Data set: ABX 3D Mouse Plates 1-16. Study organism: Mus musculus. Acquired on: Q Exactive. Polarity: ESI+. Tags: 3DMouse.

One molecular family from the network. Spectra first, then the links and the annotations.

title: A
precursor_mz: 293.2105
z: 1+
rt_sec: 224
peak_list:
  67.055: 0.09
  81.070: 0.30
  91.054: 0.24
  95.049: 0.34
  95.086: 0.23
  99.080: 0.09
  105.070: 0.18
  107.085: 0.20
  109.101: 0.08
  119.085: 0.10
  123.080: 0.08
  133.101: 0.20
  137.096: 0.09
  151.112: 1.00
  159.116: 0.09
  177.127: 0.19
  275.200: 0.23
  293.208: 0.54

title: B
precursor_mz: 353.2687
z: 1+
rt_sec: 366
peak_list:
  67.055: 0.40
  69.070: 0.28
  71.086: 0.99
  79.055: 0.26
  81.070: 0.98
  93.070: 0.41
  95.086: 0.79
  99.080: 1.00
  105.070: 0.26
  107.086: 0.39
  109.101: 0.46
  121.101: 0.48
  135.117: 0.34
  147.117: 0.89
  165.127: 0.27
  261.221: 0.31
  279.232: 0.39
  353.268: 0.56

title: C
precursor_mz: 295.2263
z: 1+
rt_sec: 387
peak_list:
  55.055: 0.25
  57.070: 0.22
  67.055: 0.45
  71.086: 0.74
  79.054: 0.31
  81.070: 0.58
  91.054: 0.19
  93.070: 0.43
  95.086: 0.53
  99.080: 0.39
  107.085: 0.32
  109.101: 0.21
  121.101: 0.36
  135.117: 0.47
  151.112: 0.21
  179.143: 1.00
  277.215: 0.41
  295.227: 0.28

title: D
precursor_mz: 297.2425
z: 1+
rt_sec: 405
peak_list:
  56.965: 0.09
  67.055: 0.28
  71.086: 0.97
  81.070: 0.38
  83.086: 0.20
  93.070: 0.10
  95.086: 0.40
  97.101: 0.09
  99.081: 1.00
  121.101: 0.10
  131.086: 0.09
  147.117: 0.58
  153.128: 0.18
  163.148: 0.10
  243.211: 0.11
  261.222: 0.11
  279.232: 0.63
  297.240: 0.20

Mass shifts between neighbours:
D = C +H2 (2.016)
C = A +H2 (2.016)
B = D +C3H4O (56.026)

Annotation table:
C: FA 18:3;O, C18H30O3, [M+H]+ (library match). The places of the oxygens and of any double bond are not determined. Belongs to fatty acid.
D: The ion is C18H33O3+.
A: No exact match. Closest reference: FA 18:3;O ([M+H]+ 295.2268), shifted by -2.0157 (-H2). So [M+H]+ of C18H28O3. The link is tentative.
B: The ion is C21H37O4+.
